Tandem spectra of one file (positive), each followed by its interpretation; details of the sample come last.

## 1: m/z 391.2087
57.070	8.1 C4H9+
71.086	9.3 C5H11+
77.006	6.8
81.070	7.1 C6H9+
94.032	7.8
95.086	6.2 C7H11+
107.086	4.4 C8H11+
109.101	4.6 C8H13+
121.101	4.3 C9H13+
122.027	6.0
135.117	5.1 C10H15+
149.024	59.1 C8H5O3+
159.117	4.3 C12H15+
167.034	5.7 C8H7O4+
223.205	4.1 C15H27O+ loss of C5H5NaO5
287.125	5.3 C15H20NaO4+ loss of C5H12O2
337.177	9.5
355.189	24.3
355.261	6.7
373.199	100.0 C20H30NaO5+ loss of H2O
374.202	10.5
391.210	52.8 C20H32NaO6+ precursor
Ion C20H32NaO6+, likely [M+Na]+ of C20H32O6; structure open. (p = 0.95). Retention 232 s.
Possible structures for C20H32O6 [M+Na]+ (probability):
  19(R)-hydroxy Prostaglandin E2, CC(O)CCCC(O)C=CC1C(O)CC(=O)C1CC=CCCCC(=O)O, p=0.06
  19-hydroxyprostaglandin H2, CC(O)CCCC(O)C=CC1C2CC(OO2)C1CC=CCCCC(=O)O, p=0.05
  none of these, p=0.89

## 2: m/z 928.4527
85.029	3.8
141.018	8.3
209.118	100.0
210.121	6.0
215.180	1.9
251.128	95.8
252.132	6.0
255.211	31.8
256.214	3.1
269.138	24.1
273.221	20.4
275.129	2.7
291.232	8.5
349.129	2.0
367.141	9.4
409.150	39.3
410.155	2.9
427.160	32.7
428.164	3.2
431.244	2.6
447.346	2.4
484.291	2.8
Unknown. Retention 236 s.

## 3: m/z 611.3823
81.070	14.7 C6H9+
95.086	12.5 C7H11+
107.086	10.6 C8H11+
109.101	24.1 C8H13+
137.132	9.2 C10H17+
141.018	11.1 C6H5O4+
145.101	17.1 C11H13+
147.117	9.6 C11H15+
159.117	14.2 C12H15+
161.133	12.7 C12H17+
199.148	9.0 C15H19+
201.164	8.9 C15H21+
213.164	9.0 C16H21+
227.179	9.4 C17H23+
253.196	12.6 C19H25+
255.211	11.6 C19H27+
325.252	8.4 C23H33O+
363.305	19.7
381.316	100.0 C27H41O+
382.319	11.1
399.326	25.1 C27H43O2+
557.348	16.3 C33H49O7+ loss of 3 H2O
Ion formula C33H55O10+; adduct and structure open. Likely class: Steroids and steroid derivatives. (p = 0.93). Retention 238 s.

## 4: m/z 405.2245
69.070	1.3
81.070	2.1
109.100	1.3
130.050	1.6
139.073	2.3
177.053	2.6
231.063	2.0
285.146	1.4
289.141	2.1
300.132	1.2
301.141	7.1 C16H22NaO4+ loss of C5H12O2
303.156	4.3 C16H24NaO4+ loss of C5H10O2
313.141	6.3
321.167	1.7
341.210	1.9
351.194	10.2
369.204	35.7
369.238	1.4
370.208	2.5
387.215	100.0 C21H32NaO5+ loss of H2O
388.218	7.3
405.225	99.1 C21H34NaO6+ precursor
Ion C21H34NaO6+, likely [M+Na]+ of C21H34O6; structure open. (p = 0.93). Retention 260 s.

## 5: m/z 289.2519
67.055	17.0 C5H7+
69.070	31.2 C5H9+
81.070	100.0 C6H9+
83.086	18.8 C6H11+
93.070	30.7 C7H9+ loss of C13H24O
95.086	83.6 C7H11+ loss of C13H22O
105.070	25.5 C8H9+ loss of C12H24O
107.086	38.7 C8H11+ loss of C12H22O
109.101	70.5 C8H13+ loss of C12H20O
119.086	26.5 C9H11+ loss of C11H22O
120.081	54.3
121.101	35.8 C9H13+ loss of C11H20O
123.117	30.1 C9H15+ loss of C11H18O
133.101	22.3 C10H13+ loss of C10H20O
135.117	19.8 C10H15+ loss of C10H18O
147.117	23.4 C11H15+ loss of C9H18O
149.133	19.8 C11H17+ loss of C9H16O
151.112	32.0 C10H15O+ loss of C10H18
161.133	24.9 C12H17+ loss of C8H16O
166.086	44.2
271.242	17.2 C20H31+ loss of H2O
289.253	31.5 C20H33O+ precursor
The ion is best explained as C20H33O+. Retention 264 s.

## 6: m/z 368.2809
60.081	17.5 C3H10N+
69.070	43.4 C5H9+
81.070	5.2 C6H9+
83.086	5.8 C6H11+
85.029	100.0 C4H5O2+
86.032	3.6
95.086	9.2 C7H11+
97.101	9.3 C7H13+
109.101	13.6 C8H13+
123.117	4.2 C9H15+
125.096	3.7
133.101	3.9
139.112	4.1
144.102	5.4 C7H14NO2+
151.112	4.7
171.065	10.1
189.164	6.2
227.127	3.8
241.143	4.1
253.144	3.7
281.174	3.3
368.280	70.8 C21H38NO4+ precursor
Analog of CAR 18:2; mass difference -56.0626, -C4H8. (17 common, 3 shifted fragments) Ion C21H38NO4+, neutral C21H37NO4. Likely change: C4H8 fewer (shorter chain). The link is tentative. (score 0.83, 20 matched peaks). Retention 269 s.

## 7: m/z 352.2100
69.070	14.9 C5H9+
79.055	27.4 C6H7+
81.070	37.0 C6H9+
84.045	43.3 C4H6NO+
93.070	32.3 C7H9+
95.086	23.8 C7H11+
99.081	31.0
102.055	29.3 C4H8NO2+
105.070	11.9 C8H9+
107.086	34.4 C8H11+
109.101	18.3 C8H13+
119.086	15.5 C9H11+
121.101	62.1 C9H13+
130.050	78.1 C5H8NO3+
131.086	16.0 C10H11+
133.101	15.1 C10H13+
145.102	18.3 C11H13+
147.117	12.2 C11H15+
148.061	100.0 C5H10NO4+
159.117	13.4 C12H15+ loss of C7H15NO5
187.148	39.0 C14H19+ loss of C5H11NO5
205.159	36.6 C14H21O+ loss of C5H9NO4
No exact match. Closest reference: FA 16:3 amide of glutamic acid ([M+H]+ 380.2431), shifted by -28.0313 (-C2H4). 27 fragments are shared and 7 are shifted. Formula C19H29NO5, [M+H]+. Suggests C2H4 fewer (chain two carbons shorter). The scaffold is a hypothesis. Retention 274 s.

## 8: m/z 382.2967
55.055	4.6 C4H7+
59.050	8.0
60.081	28.2 C3H10N+
69.070	66.6 C5H9+
81.070	13.0 C6H9+
83.086	7.6 C6H11+
85.029	100.0 C4H5O2+
87.044	10.7
95.086	8.9 C7H11+
97.101	6.9 C7H13+
99.081	7.4
107.086	4.0
109.101	24.0 C8H13+
123.117	20.2 C9H15+
135.116	4.6
139.112	6.4
144.102	7.7 C7H14NO2+
147.118	4.1 C11H15+
153.127	5.6
162.113	13.1
203.181	5.1 C15H23+ loss of C7H17NO4
382.296	92.1 C22H40NO4+ precursor
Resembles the [M+H]+ spectrum of CAR 18:2 (m/z 424.3421); the precursor differs by -C3H6. 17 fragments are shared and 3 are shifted. That gives C22H39NO4 ([M+H]+). Treat the relationship as a lead only. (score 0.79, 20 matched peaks). Retention 285 s.

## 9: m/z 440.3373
60.081	20.9 C3H10N+
67.055	3.9 C5H7+
71.086	34.4 C5H11+
81.070	11.4 C6H9+
83.086	3.9 C6H11+
85.029	40.2 C4H5O2+
87.044	14.3 C4H7O2+
95.086	9.6 C7H11+
99.081	36.2 C6H11O+
109.101	4.5 C8H13+
119.085	3.9 C9H11+
144.102	6.7 C7H14NO2+
147.117	17.4 C11H15+
162.113	4.6 C7H16NO3+
163.148	3.3 C12H19+
165.127	3.3 C11H17O+
243.211	5.8
261.221	5.2 C18H29O+ loss of C7H17NO4
279.232	16.0 C18H31O2+ loss of C7H15NO3
299.258	5.0 C18H35O3+ loss of C7H11NO2
381.264	3.8 C22H37O5+ loss of C3H9N
440.337	100.0 C25H46NO5+ precursor
acylcarnitine; CAR 18:2;O; C25H45NO5; [M+H]+. Retention 291 s.

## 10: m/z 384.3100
57.070	3.3
59.050	5.2 C3H7O+
60.081	12.7 C3H10N+
69.070	8.2 C5H9+
81.070	7.9 C6H9+
83.086	3.0
85.029	100.0 C4H5O2+
87.044	1.9
93.070	3.0
95.086	4.1 C7H11+
97.101	3.1
99.081	5.4 C6H11O+
109.101	3.7
119.086	1.8
144.102	3.6
162.113	14.8 C7H16NO3+
223.096	4.1
223.206	4.4 C15H27O+ loss of C7H15NO3
241.216	5.3 C15H29O2+ loss of C7H13NO2
291.158	1.8
325.238	14.4 C19H33O4+ loss of C3H9N
384.312	49.4 C22H42NO4+ precursor
Level 3: CAR 15:1 | C22H41NO4 | [M+H]+. Double-bond position and branching are not determined. Retention 301 s.

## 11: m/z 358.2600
57.070	25.3 C4H9+
60.081	16.8 C3H10N+
67.055	11.9 C5H7+
69.070	10.5 C5H9+
71.086	26.6 C5H11+
81.070	62.1 C6H9+
85.029	40.7 C4H5O2+
85.101	20.8 C6H13+
91.054	9.5 C7H7+
95.086	59.7 C7H11+
99.044	5.9 C5H7O2+
107.085	10.1 C8H11+
109.101	15.8 C8H13+
121.101	5.8 C9H13+
129.070	9.3 C10H9+
130.050	20.5 C5H8NO3+
131.086	5.6 C10H11+
135.117	9.4 C10H15+
137.133	50.0 C10H17+
148.061	38.1 C5H10NO4+
155.143	24.9 C10H19O+
358.259	100.0 C19H36NO5+ precursor
Level 3: CAR 12:1;O | C19H35NO5 | [M+H]+. Retention 302 s.

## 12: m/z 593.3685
69.070	10.9 C5H9+
81.070	2.3 C6H9+
89.060	3.4
107.085	1.9 C8H11+
115.075	1.9 C6H11O2+
121.101	1.9 C9H13+
123.118	1.8
145.101	6.5 C11H13+
147.117	12.3 C11H15+
149.132	2.0
159.117	10.3 C12H15+
161.132	10.8 C12H17+
173.133	7.5 C13H17+
180.102	14.0
242.284	3.3
255.211	100.0 C19H27+
256.214	9.5
273.221	27.2 C19H29O+
301.154	24.2
310.309	2.1
449.254	21.6 C25H37O7+ loss of C8H16O2
450.261	2.0
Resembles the [M+H]+ spectrum of Timosaponin a1 (CC1CCC2(OC1)OC1CC3C4CCC5CC(OC6OC(CO)C(O)C(O)C6O)CCC5(C)C4CCC3(C)C1C2C, m/z 579.3891); the precursor differs by +O -H2. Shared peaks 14, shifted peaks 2. Likely C33H52O9, observed as [M+H]+. The scaffold is a hypothesis. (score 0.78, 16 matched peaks). Retention 321 s.

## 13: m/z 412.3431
57.070	2.8
60.081	5.5 C3H10N+
69.070	3.8
71.086	2.7
81.070	2.8
83.086	2.8
85.029	100.0 C4H5O2+
85.101	1.1
87.044	7.0 C4H7O2+
95.086	1.3
97.101	3.7
109.101	2.2
121.101	1.3
123.117	1.2
144.102	2.6
251.237	5.3 C17H31O+ loss of C7H15NO3
269.247	14.9 C17H33O2+ loss of C7H13NO2
353.269	24.5 C21H37O4+ loss of C3H9N
354.276	1.3
371.163	11.0
372.166	1.2
412.343	43.4 C24H46NO4+ precursor
Level 3: CAR 17:1 | C24H45NO4 | [M+H]+. Double-bond position and branching are not determined. Retention 321 s.

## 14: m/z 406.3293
283.264	2.0
360.324	83.5 C22H43NNaO+ loss of CH2O2
361.328	8.9
406.330	100.0 C23H45NNaO3+ precursor
Ion formula C23H45NNaO3+; adduct and structure open. (p = 0.92). Retention 348 s.
Possible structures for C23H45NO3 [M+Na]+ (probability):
  Serinolamide A, CCCCCCCCCCCCCC=CCCC(=O)N(C)C(CO)COC, p=0.26
  11-(dodecanoylamino)undecanoic acid, CCCCCCCCCCCC(=O)NCCCCCCCCCCC(=O)O, p=0.04
  none of these, p=0.70

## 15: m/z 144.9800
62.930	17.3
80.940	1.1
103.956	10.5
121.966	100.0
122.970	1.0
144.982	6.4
Unassigned. Retention 359 s.

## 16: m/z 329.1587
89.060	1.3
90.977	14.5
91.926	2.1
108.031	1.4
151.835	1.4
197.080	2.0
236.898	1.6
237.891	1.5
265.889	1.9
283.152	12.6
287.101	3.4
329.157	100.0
Not annotated. Retention 419 s.

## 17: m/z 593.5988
142.939	2.3
224.030	3.9
282.278	2.9
309.290	1.1
309.326	35.4 C20H41N2+
310.310	100.0 C20H40NO+
311.313	6.2
327.337	25.4 C20H43N2O+
328.341	1.0
338.342	1.2
593.599	9.7 C38H77N2O2+ precursor
Ion formula C38H77N2O2+; adduct and structure open. (p = 1.00). Retention 421 s.

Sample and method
Organism or sample type: Homo sapiens
Mass spectrometer: Q Exactive
Sample: method: C18 positive ESI, Q Exactive; clinical group: healthy; extract: methanol; material: urine
Data set: Amerindians UrbanizationGradient
